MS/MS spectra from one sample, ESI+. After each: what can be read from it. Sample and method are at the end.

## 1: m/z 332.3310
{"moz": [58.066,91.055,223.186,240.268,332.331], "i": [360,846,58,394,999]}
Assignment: [M]+ of C23H42N: Benzyl-dimethyl-tetradecylammonium, CCCCCCCCCCCCCC[N+](C)(C)Cc1ccccc1, or an isomer much like it. Likely class: Benzene and substituted derivatives. (p = 0.97). It comes off at 324 s.
Ranked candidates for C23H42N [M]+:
- Benzyl-dimethyl-tetradecylammonium, CCCCCCCCCCCCCC[N+](C)(C)Cc1ccccc1 0.97
- other 0.03
Peak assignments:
- 332.331: C23H42N+ (precursor)
- 240.268: C16H34N+ (C7H8 lost)
- 91.055: C7H7+
- 58.066: C3H8N+

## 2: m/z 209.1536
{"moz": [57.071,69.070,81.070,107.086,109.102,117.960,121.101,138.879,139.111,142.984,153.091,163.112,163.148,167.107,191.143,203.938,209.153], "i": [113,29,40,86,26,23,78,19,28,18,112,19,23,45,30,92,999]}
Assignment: Ion C13H21O2+, likely [M+H]+ of C13H20O2; structure open. (p = 0.94). It comes off at 317 s.
Peak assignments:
- 209.153: C13H21O2+ (precursor)
- 191.143: C13H19O+ (H2O lost)
- 167.107: C10H15O2+ (C3H6 lost)
- 163.148: C12H19+ (CH2O2 lost)
- 163.112: C11H15O+ (C2H6O lost)
- 153.091: C9H13O2+ (C4H8 lost)
- 139.111: C9H15O+ (C4H6O lost)
- 121.101: C9H13+ (C4H8O2 lost)
- 109.102: C8H13+
- 107.086: C8H11+
- 81.070: C6H9+
- 69.070: C5H9+
- 57.071: C4H9+

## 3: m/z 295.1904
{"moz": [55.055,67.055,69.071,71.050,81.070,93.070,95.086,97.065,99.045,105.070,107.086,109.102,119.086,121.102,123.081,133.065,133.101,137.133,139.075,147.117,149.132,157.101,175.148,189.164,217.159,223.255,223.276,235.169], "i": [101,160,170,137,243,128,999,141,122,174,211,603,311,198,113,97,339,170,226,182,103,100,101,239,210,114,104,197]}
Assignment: Ion C17H27O4+, likely [M+H]+ of C17H26O4; structure open. (p = 0.88). It comes off at 332 s.
Peak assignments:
- 235.169: C15H23O2+ (C2H4O2 lost)
- 217.159: C15H21O+ (C2H6O3 lost)
- 189.164: C14H21+
- 175.148: C13H19+
- 157.101: C12H13+
- 149.132: C11H17+
- 147.117: C11H15+
- 139.075: C8H11O2+
- 137.133: C10H17+
- 133.101: C10H13+
- 133.065: C9H9O+
- 123.081: C8H11O+
- 121.102: C9H13+
- 119.086: C9H11+
- 109.102: C8H13+
- 107.086: C8H11+
- 105.070: C8H9+
- 99.045: C5H7O2+
- 97.065: C6H9O+
- 95.086: C7H11+
- 93.070: C7H9+
- 81.070: C6H9+
- 71.050: C4H7O+
- 69.071: C5H9+
- 67.055: C5H7+
- 55.055: C4H7+

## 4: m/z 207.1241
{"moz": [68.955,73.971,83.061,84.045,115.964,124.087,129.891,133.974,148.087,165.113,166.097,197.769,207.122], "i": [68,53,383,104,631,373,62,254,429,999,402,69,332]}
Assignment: Composition C10H15N4O+; not identified further. (p = 0.95). It comes off at 486 s.
Peak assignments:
- 207.122: C10H15N4O+ (precursor)
- 166.097: C8H12N3O+ (C2H3N lost)
- 165.113: C8H13N4+ (C2H2O lost)
- 148.087: C8H10N3+ (C2H5NO lost)
- 124.087: C6H10N3+ (C4H5NO lost)
- 84.045: C4H6NO+
- 83.061: C4H7N2+

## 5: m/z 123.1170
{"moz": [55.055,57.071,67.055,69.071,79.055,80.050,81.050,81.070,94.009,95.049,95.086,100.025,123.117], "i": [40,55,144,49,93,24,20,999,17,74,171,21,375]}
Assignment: Composition C9H15+; not identified further. (p = 1.00). It comes off at 314 s.
Peak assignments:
- 123.117: C9H15+ (precursor)
- 95.086: C7H11+ (C2H4 lost)
- 81.070: C6H9+ (C3H6 lost)
- 79.055: C6H7+ (C3H8 lost)
- 69.071: C5H9+ (C4H6 lost)
- 67.055: C5H7+ (C4H8 lost)
- 57.071: C4H9+ (C5H6 lost)

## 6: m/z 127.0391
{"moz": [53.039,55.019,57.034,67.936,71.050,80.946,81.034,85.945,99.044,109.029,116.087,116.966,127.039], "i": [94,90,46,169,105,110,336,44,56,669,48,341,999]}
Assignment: Composition C6H7O3+; not identified further. (p = 1.00). It comes off at 555 s.
Peak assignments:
- 127.039: C6H7O3+ (precursor)
- 109.029: C6H5O2+ (H2O lost)
- 99.044: C5H7O2+ (CO lost)
- 81.034: C5H5O+ (CH2O2 lost)
- 71.050: C4H7O+ (C2O2 lost)
- 57.034: C3H5O+ (C3H2O2 lost)
- 55.019: C3H3O+ (C3H4O2 lost)
- 53.039: C4H5+ (C2H2O3 lost)

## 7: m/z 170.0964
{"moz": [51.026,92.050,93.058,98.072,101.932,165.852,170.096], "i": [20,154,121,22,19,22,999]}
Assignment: Composition C12H12N+; not identified further. Likely class: Benzene and substituted derivatives. (p = 1.00). It comes off at 477 s.
Peak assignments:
- 170.096: C12H12N+ (precursor)
- 93.058: C6H7N+•
- 92.050: C6H6N+ (C6H6 lost)

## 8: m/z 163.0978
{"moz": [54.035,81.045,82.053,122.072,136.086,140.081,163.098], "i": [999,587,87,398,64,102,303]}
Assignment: Composition C8H11N4+; not identified further. (p = 1.00). It comes off at 446 s.
Peak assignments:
- 163.098: C8H11N4+ (precursor)
- 122.072: C6H8N3+ (C2H3N lost)
- 81.045: C4H5N2+ (C4H6N2 lost)
- 54.035: C3H4N+

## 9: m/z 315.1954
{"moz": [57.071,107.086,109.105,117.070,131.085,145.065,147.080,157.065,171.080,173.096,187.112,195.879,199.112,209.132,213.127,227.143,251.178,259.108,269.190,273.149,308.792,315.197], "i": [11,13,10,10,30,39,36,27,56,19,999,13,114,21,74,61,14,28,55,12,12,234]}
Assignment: [M+H]+, C20H26O3, CC(C)c1ccc2c(c1)C(=O)CC1C(C)(C(=O)O)CCCC21C, 1,4a-dimethyl-9-oxo-7-propan-2-yl-3,4,10,10a-tetrahydro-2H-phenanthrene-1-carboxylic acid [level 2]. It comes off at 333 s.
Peak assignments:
- 315.197: C20H27O3+ (precursor)
- 273.149: C17H21O3+ (C3H6 lost)
- 269.190: C19H25O+ (CH2O2 lost)
- 227.143: C16H19O+ (C4H8O2 lost)
- 213.127: C15H17O+
- 209.132: C16H17+
- 199.112: C14H15O+
- 187.112: C13H15O+
- 173.096: C12H13O+
- 171.080: C12H11O+
- 147.080: C10H11O+
- 145.065: C10H9O+
- 131.085: C10H11+

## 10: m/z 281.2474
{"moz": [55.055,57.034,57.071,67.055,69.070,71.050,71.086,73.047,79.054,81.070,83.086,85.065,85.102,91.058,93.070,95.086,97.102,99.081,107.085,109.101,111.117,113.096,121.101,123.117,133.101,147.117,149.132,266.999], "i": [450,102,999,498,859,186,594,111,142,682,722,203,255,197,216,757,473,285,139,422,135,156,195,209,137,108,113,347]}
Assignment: Composition C18H33O2+; not identified further. Likely class: Fatty Acyls. (p = 1.00). It comes off at 357 s.
Ranked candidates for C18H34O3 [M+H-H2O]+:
- 10-Oxooctadecanoic acid, CCCCCCCCC(=O)CCCCCCCCC(=O)O 0.30
- FA 18:1+1O, CCCCCCCCC1OC1CCCCCCCC(=O)O 0.03
- other 0.67
Peak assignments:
- 149.132: C11H17+
- 147.117: C11H15+
- 133.101: C10H13+
- 123.117: C9H15+
- 121.101: C9H13+
- 113.096: C7H13O+
- 111.117: C8H15+
- 109.101: C8H13+
- 107.085: C8H11+
- 99.081: C6H11O+
- 97.102: C7H13+
- 95.086: C7H11+
- 93.070: C7H9+
- 85.102: C6H13+
- 85.065: C5H9O+
- 83.086: C6H11+
- 81.070: C6H9+
- 79.054: C6H7+
- 71.086: C5H11+
- 71.050: C4H7O+
- 69.070: C5H9+
- 67.055: C5H7+
- 57.071: C4H9+
- 57.034: C3H5O+
- 55.055: C4H7+

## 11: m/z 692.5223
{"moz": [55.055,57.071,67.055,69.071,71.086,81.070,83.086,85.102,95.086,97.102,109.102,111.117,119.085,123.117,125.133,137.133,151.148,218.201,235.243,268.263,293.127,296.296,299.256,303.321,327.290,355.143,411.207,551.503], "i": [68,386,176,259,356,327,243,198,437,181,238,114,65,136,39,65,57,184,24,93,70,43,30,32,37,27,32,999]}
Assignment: Level 3: PE 32:0 | C37H74NO8P | [M+H]+. Only the total of carbons and double bonds is known. It comes off at 368 s.
Peak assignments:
- 296.296: C19H38NO+
- 268.263: C17H34NO+
- 151.148: C11H19+
- 137.133: C10H17+
- 123.117: C9H15+
- 119.085: C9H11+
- 111.117: C8H15+
- 109.102: C8H13+
- 97.102: C7H13+
- 95.086: C7H11+
- 85.102: C6H13+
- 83.086: C6H11+
- 81.070: C6H9+
- 71.086: C5H11+
- 69.071: C5H9+
- 67.055: C5H7+
- 57.071: C4H9+
- 55.055: C4H7+

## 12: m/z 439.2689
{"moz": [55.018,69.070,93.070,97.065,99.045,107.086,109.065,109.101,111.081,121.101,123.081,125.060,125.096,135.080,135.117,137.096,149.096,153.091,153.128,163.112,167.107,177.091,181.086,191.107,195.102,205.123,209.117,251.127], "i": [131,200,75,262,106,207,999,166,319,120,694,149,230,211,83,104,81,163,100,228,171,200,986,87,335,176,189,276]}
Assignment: Composition C24H39O7+; not identified further. (p = 1.00). It comes off at 338 s.
Peak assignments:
- 209.117: C12H17O3+
- 205.123: C13H17O2+
- 195.102: C11H15O3+
- 191.107: C12H15O2+
- 181.086: C10H13O3+
- 177.091: C11H13O2+
- 167.107: C10H15O2+
- 163.112: C11H15O+
- 153.128: C10H17O+
- 153.091: C9H13O2+
- 149.096: C10H13O+
- 137.096: C9H13O+
- 135.117: C10H15+
- 135.080: C9H11O+
- 125.096: C8H13O+
- 125.060: C7H9O2+
- 123.081: C8H11O+
- 121.101: C9H13+
- 111.081: C7H11O+
- 109.101: C8H13+
- 109.065: C7H9O+
- 107.086: C8H11+
- 99.045: C5H7O2+
- 97.065: C6H9O+
- 93.070: C7H9+
- 69.070: C5H9+
- 55.018: C3H3O+

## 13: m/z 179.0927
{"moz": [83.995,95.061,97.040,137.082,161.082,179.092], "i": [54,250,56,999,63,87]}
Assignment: Composition C8H11N4O+; not identified further. (p = 1.00). It comes off at 484 s.
Peak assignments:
- 179.092: C8H11N4O+ (precursor)
- 161.082: C8H9N4+ (H2O lost)
- 137.082: C6H9N4+ (C2H2O lost)
- 97.040: C4H5N2O+ (C4H6N2 lost)
- 95.061: C5H7N2+ (C3H4N2O lost)

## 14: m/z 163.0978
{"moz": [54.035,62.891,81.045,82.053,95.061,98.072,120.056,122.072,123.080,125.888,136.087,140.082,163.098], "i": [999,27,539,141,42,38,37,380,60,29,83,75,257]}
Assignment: Composition C8H11N4+; not identified further. (p = 1.00). It comes off at 473 s.
Peak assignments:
- 163.098: C8H11N4+ (precursor)
- 136.087: C7H10N3+ (HCN lost)
- 122.072: C6H8N3+ (C2H3N lost)
- 95.061: C5H7N2+ (C3H4N2 lost)
- 81.045: C4H5N2+ (C4H6N2 lost)
- 54.035: C3H4N+

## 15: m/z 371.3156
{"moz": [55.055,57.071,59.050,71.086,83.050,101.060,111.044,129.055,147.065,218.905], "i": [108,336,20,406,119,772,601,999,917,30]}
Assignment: C22H42O4, seen as [M+H]+. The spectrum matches Di(2-ethylhexyl) adipate, CCCCC(CC)COC(=O)CCCCC(=O)OCC(CC)CCCC (MSI level 2). Compound class: Fatty Acyls. It comes off at 389 s.
Peak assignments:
- 147.065: C6H11O4+
- 129.055: C6H9O3+
- 111.044: C6H7O2+
- 101.060: C5H9O2+
- 83.050: C5H7O+
- 71.086: C5H11+
- 57.071: C4H9+ (piece *CCCC)
- 55.055: C4H7+

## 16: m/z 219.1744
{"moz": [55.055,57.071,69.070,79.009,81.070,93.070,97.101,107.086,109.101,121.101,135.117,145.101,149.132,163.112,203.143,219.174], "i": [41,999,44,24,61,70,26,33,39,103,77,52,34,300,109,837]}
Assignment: Ion C15H23O+, likely [M+H]+ of C15H22O; structure open. (p = 0.90). It comes off at 356 s.
Ranked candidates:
- 3,5-Di-tert-butylbenzaldehyde, CC(C)(C)c1cc(C=O)cc(C(C)(C)C)c1 as [M+H]+ 0.35
- 3,5-Di-tert-butyl-4-hydroxybenzyl alcohol, CC(C)(C)c1cc(CO)cc(C(C)(C)C)c1O as [M+H-H2O]+ 0.08
- other 0.57
Peak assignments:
- 219.174: C15H23O+ (precursor)
- 203.143: C14H19O+ (CH4 lost)
- 163.112: C11H15O+ (C4H8 lost)
- 145.101: C11H13+ (C4H10O lost)
- 135.117: C10H15+ (C5H8O lost)
- 121.101: C9H13+ (C6H10O lost)
- 93.070: C7H9+
- 81.070: C6H9+
- 69.070: C5H9+
- 57.071: C4H9+
- 55.055: C4H7+

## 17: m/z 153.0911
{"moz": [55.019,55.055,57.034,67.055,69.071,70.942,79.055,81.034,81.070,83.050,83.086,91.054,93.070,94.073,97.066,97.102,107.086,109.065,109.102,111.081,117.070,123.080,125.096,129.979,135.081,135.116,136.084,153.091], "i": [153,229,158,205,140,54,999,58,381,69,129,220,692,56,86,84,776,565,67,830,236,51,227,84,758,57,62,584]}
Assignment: Composition C9H13O2+; not identified further. (p = 1.00). It comes off at 355 s.
Peak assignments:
- 153.091: C9H13O2+ (precursor)
- 135.081: C9H11O+ (H2O lost)
- 125.096: C8H13O+ (CO lost)
- 123.080: C8H11O+ (CH2O lost)
- 117.070: C9H9+ (2 H2O lost)
- 111.081: C7H11O+ (C2H2O lost)
- 109.102: C8H13+ (CO2 lost)
- 109.065: C7H9O+ (C2H4O lost)
- 107.086: C8H11+ (CH2O2 lost)
- 97.102: C7H13+ (C2O2 lost)
- 97.066: C6H9O+ (C3H4O lost)
- 93.070: C7H9+ (C2H4O2 lost)
- 91.054: C7H7+ (C2H6O2 lost)
- 83.086: C6H11+ (C3H2O2 lost)
- 83.050: C5H7O+ (C4H6O lost)
- 81.070: C6H9+ (C3H4O2 lost)
- 81.034: C5H5O+ (C4H8O lost)
- 79.055: C6H7+ (C3H6O2 lost)
- 69.071: C5H9+ (C4H4O2 lost)
- 67.055: C5H7+ (C4H6O2 lost)
- 57.034: C3H5O+ (C6H8O lost)
- 55.055: C4H7+ (C5H6O2 lost)
- 55.019: C3H3O+ (C6H10O lost)

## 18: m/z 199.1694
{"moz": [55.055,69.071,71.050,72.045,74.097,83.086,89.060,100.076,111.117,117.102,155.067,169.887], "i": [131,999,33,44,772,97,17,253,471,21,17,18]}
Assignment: Ion C12H23O2+, likely [M+H]+ of C12H22O2; structure open. (p = 0.96). It comes off at 359 s.
Peak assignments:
- 111.117: C8H15+ (C4H8O2 lost)
- 83.086: C6H11+
- 69.071: C5H9+
- 55.055: C4H7+

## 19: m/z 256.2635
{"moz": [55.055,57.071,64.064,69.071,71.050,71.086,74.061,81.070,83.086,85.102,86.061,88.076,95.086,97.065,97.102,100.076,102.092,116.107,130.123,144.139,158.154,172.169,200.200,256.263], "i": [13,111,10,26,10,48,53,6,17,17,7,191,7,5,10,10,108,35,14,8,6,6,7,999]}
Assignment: [M+H]+, C16H33NO, C(CCCCCCCCCCCC)CCC(N)=O, Palmitamide [level 2] Chain isomers are possible. Class: Fatty Acyls. It comes off at 364 s.
Peak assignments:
- 256.263: C16H34NO+ (precursor)
- 172.169: C10H22NO+ (C6H12 lost)
- 158.154: C9H20NO+ (C7H14 lost)
- 144.139: C8H18NO+
- 130.123: C7H16NO+
- 116.107: C6H14NO+
- 102.092: C5H12NO+
- 100.076: C5H10NO+
- 97.102: C7H13+
- 95.086: C7H11+
- 88.076: C4H10NO+
- 86.061: C4H8NO+
- 85.102: C6H13+
- 83.086: C6H11+
- 81.070: C6H9+
- 74.061: C3H8NO+
- 71.086: C5H11+
- 71.050: C4H7O+
- 69.071: C5H9+
- 57.071: C4H9+
- 55.055: C4H7+

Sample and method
The study covers: Botrytis cinerea, Bacillus subtilis
Mass spectrometer: Q Exactive HF
This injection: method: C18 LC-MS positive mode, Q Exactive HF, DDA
Data set: Botrytis-Bacillus - Interaction
Accession: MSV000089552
